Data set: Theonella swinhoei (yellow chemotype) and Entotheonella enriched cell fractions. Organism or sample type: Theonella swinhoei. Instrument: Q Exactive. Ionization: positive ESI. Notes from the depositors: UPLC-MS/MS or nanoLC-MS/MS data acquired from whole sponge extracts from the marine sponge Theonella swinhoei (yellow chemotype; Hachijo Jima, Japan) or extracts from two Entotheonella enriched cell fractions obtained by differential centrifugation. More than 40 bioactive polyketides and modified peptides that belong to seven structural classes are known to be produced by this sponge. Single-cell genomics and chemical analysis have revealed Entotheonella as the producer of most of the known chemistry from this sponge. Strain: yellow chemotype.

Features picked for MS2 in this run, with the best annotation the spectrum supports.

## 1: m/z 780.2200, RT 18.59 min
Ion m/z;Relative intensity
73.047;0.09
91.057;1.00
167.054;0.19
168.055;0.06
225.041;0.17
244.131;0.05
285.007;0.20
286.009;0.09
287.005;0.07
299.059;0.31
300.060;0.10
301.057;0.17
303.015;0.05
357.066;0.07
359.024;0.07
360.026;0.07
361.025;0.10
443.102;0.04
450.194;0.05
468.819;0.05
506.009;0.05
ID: Unknown.

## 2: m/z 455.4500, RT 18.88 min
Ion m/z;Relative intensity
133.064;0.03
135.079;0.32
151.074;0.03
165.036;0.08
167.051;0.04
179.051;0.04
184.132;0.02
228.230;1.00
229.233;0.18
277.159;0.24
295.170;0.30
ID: Unassigned.

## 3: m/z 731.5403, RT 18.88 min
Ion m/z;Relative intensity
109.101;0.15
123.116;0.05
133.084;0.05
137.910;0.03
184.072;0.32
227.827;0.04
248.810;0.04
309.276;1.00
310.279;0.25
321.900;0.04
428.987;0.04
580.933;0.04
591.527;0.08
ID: No confident match or formula.

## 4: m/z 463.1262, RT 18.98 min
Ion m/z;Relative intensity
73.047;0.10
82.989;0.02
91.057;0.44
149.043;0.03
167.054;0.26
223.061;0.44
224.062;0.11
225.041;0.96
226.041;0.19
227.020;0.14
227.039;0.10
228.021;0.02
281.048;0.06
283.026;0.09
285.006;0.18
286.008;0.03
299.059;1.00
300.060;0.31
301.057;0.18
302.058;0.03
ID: Ion formula C23H22F3N2O3S+; adduct and structure open.
Fragment ions: 301.057 C16H8F3N2O+ (C7H14O2S lost) | 299.059 C16H13NO3S+• | 227.039 C13H5F2N2+ | 227.020 C10H7F2NOS+• | 91.057 C4H11S+

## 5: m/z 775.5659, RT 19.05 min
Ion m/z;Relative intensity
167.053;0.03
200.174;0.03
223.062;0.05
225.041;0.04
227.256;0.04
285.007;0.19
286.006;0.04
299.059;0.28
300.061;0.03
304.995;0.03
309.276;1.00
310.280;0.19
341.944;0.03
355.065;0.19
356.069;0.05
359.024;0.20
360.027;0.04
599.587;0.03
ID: No annotation.

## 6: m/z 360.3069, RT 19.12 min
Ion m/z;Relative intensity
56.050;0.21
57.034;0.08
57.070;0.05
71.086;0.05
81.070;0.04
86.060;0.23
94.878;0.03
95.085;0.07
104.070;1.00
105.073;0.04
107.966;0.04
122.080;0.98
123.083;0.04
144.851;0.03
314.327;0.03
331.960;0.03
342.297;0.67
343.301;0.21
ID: Ion C20H42NO4+, likely [M+H]+ of C20H41NO4; structure open. Class: Fatty Acyls.
Ranked candidates for C20H41NO4 [M+H]+: [2-amino-3-hydroxy-2-(hydroxymethyl)propyl] hexadecanoate, CCCCCCCCCCCCCCCC(=O)OCC(N)(CO)CO, p=10% | [bis(2-hydroxyethyl)amino] hexadecanoate, CCCCCCCCCCCCCCCC(=O)ON(CCO)CCO, p=5% | something else, p=85%
Fragment ions: 342.297 C20H40NO3+ (H2O lost) | 122.080 C4H12NO3+ | 104.070 C4H10NO2+ | 95.085 C7H11+ | 86.060 C4H8NO+ | 71.086 C5H11+ | 57.070 C4H9+ | 57.034 C3H5O+ | 56.050 C3H6N+

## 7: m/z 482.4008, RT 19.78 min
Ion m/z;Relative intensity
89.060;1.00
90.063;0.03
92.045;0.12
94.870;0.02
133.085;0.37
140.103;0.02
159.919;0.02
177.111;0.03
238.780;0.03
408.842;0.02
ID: Ion C25H56NO7+, likely [M+NH4]+ of C25H52O7; structure open. Class: Organooxygen compounds.
Ranked candidates for C25H52O7 [M+NH4]+: CCCCCCCCCCCCCOCCOCCOCCOCCOCCOCCO, p=38% | something else, p=62%

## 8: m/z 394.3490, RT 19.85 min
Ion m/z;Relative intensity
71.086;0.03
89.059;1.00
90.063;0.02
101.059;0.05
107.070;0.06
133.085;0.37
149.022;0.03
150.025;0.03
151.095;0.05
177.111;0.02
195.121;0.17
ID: Ion C21H48NO5+, likely [M+NH4]+ of C21H44O5; structure open. Class: Organooxygen compounds.
Ranked candidates for C21H44O5 [M+NH4]+: 2-[2-[2-(2-tridecoxyethoxy)ethoxy]ethoxy]ethanol, CCCCCCCCCCCCCOCCOCCOCCOCCO, p=9% | 2-[2-[2-(2-tridecan-7-yloxyethoxy)ethoxy]ethoxy]ethanol, CCCCCCC(CCCCCC)OCCOCCOCCOCCO, p=6% | CCCCCCCCCCCC(C)OCCOCCOCCOCCO (in silico), p=4% | something else, p=81%
Fragment ions: 195.121 C8H19O5+ (C13H29N lost) | 151.095 C6H15O4+ | 107.070 C4H11O3+ | 101.059 C5H9O2+

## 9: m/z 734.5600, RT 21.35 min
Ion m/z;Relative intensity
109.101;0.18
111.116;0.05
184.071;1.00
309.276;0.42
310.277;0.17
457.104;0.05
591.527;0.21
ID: Level 3: PC 32:0 | C40H80NO8P | [M+H]+. Only the total of carbons and double bonds is known.
Fragment ions: 309.276 C20H37O2+ | 184.071 C5H15NO4P+ | 111.116 C8H15+ | 109.101 C8H13+
